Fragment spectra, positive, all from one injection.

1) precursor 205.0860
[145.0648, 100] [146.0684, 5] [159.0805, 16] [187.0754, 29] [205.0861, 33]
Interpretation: The ion is C12H13O3+. Confidence 1.00. Retention time: 196 s.
Annotated peaks: m/z 145.0648 C10H9O+ | m/z 159.0805 C11H11O+ | m/z 187.0754 C12H11O2+ | m/z 205.0861 C12H13O3+ (precursor)

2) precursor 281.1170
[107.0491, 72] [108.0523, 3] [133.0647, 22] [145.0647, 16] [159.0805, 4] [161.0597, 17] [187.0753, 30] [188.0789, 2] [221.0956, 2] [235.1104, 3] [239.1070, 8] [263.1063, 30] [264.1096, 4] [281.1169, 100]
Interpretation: The ion is C18H17O3+. Confidence 1.00. Retention time: 196 s.
Annotated peaks: m/z 107.0491 C7H7O+ | m/z 133.0647 C9H9O+ | m/z 145.0647 C10H9O+ | m/z 159.0805 C11H11O+ | m/z 161.0597 C10H9O2+ | m/z 187.0753 C12H11O2+ | m/z 239.1070 C16H15O2+ | m/z 263.1063 C18H15O2+ | m/z 281.1169 C18H17O3+ (precursor)

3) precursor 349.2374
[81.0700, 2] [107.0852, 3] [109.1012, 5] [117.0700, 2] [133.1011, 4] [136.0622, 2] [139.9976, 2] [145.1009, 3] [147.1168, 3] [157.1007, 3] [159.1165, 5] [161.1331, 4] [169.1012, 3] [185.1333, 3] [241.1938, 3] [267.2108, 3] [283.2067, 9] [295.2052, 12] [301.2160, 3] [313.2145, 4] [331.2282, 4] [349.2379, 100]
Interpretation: The ion is C21H33O4+. Confidence 1.00. Retention time: 197 s.
Annotated peaks: m/z 81.0700 C6H9+ | m/z 107.0852 C8H11+ | m/z 109.1012 C8H13+ | m/z 117.0700 C9H9+ | m/z 133.1011 C10H13+ | m/z 145.1009 C11H13+ | m/z 147.1168 C11H15+ | m/z 157.1007 C12H13+ | m/z 159.1165 C12H15+ | m/z 161.1331 C12H17+ | m/z 169.1012 C13H13+ | m/z 185.1333 C14H17+ | m/z 267.2108 C20H27+ | m/z 283.2067 C20H27O+ | m/z 295.2052 C21H27O+ | m/z 301.2160 C20H29O2+ | m/z 349.2379 C21H33O4+ (precursor)

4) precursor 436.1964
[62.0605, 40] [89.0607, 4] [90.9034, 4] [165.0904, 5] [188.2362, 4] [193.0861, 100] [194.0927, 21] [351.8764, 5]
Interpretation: Unassigned. Retention time: 205 s.

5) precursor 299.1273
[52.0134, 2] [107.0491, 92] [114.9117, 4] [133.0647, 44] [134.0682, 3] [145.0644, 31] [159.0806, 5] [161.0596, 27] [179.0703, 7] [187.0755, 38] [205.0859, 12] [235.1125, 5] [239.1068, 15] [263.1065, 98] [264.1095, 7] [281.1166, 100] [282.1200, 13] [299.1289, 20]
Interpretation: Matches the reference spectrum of Enterolactone. Formula C18H18O4, ion [M+H]+, structure O=C1OCC(Cc2cccc(O)c2)C1Cc1cccc(O)c1. Retention time: 196 s.
Annotated peaks: m/z 107.0491 C7H7O+ (*Cc1cccc(O)c1) | m/z 133.0647 C9H9O+ | m/z 145.0644 C10H9O+ | m/z 159.0806 C11H11O+ | m/z 161.0596 C10H9O2+ | m/z 179.0703 C10H11O3+ | m/z 187.0755 C12H11O2+ | m/z 205.0859 C12H13O3+ | m/z 235.1125 C17H15O+ | m/z 239.1068 C16H15O2+ | m/z 263.1065 C18H15O2+ | m/z 281.1166 C18H17O3+ | m/z 299.1289 C18H19O4+ (precursor)

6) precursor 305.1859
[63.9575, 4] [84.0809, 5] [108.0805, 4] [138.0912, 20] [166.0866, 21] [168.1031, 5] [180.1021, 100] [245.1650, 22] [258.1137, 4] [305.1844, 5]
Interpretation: The ion is C17H25N2O3+. Confidence 0.98. Retention time: 207 s.
Annotated peaks: m/z 84.0809 C5H10N+ | m/z 108.0805 C7H10N+ | m/z 138.0912 C8H12NO+ | m/z 166.0866 C9H12NO2+ | m/z 180.1021 C10H14NO2+ | m/z 245.1650 C15H21N2O+ | m/z 305.1844 C17H25N2O3+ (precursor)

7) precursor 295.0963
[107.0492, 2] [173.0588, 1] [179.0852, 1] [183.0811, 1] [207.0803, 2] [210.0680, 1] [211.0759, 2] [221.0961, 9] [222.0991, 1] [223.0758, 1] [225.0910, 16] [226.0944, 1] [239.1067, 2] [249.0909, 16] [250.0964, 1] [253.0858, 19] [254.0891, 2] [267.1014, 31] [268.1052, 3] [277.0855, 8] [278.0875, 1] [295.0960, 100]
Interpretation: The ion is C18H15O4+. Confidence 1.00. Retention time: 203 s.
Annotated peaks: m/z 107.0492 C7H7O+ | m/z 207.0803 C15H11O+ | m/z 211.0759 C14H11O2+ | m/z 221.0961 C16H13O+ | m/z 223.0758 C15H11O2+ | m/z 225.0910 C15H13O2+ | m/z 239.1067 C16H15O2+ | m/z 249.0909 C17H13O2+ | m/z 253.0858 C16H13O3+ | m/z 267.1014 C17H15O3+ | m/z 277.0855 C18H13O3+ | m/z 295.0960 C18H15O4+ (precursor)

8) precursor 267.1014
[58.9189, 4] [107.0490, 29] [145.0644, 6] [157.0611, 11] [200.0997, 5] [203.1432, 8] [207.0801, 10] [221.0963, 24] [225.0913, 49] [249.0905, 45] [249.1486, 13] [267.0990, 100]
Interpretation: Not annotated. Retention time: 204 s.

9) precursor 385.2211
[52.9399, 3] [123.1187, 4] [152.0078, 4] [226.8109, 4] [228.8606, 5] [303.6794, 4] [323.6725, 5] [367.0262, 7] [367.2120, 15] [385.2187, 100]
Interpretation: No confident match or formula. Retention time: 204 s.

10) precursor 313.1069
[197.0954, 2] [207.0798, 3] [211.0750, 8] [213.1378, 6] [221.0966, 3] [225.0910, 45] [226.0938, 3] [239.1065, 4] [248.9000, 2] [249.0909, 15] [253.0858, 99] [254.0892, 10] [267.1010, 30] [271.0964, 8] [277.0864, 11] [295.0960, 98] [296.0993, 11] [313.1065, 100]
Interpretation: The ion is C18H17O5+. Confidence 1.00. Retention time: 203 s.
Annotated peaks: m/z 211.0750 C14H11O2+ | m/z 225.0910 C15H13O2+ | m/z 249.0909 C17H13O2+ | m/z 253.0858 C16H13O3+ | m/z 267.1010 C17H15O3+ | m/z 271.0964 C16H15O4+ | m/z 277.0864 C18H13O3+ | m/z 295.0960 C18H15O4+ | m/z 313.1065 C18H17O5+ (precursor)

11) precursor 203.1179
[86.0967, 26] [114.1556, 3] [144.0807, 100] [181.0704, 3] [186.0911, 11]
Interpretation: C12H15N2O+; most likely C12H14N2O as [M+H]+. No structure assigned. Confidence 0.98. Retention time: 198 s.
Chance of each structure for C12H14N2O [M+H]+: 19% N-Acetyltryptamine, CC(=O)NCCc1c[nH]c2ccccc12 | 81% none of these
Annotated peaks: m/z 144.0807 C10H10N+ | m/z 186.0911 C12H12NO+

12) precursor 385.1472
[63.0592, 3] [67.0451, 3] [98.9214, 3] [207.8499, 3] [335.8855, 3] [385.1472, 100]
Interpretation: Not annotated. Retention time: 207 s.

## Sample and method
Species: Rattus
Acquired on: Q Exactive
Preparation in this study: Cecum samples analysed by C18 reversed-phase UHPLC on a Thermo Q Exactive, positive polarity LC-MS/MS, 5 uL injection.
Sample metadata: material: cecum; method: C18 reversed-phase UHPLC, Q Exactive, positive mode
Data set: SEED - Rat Cecum
Accession: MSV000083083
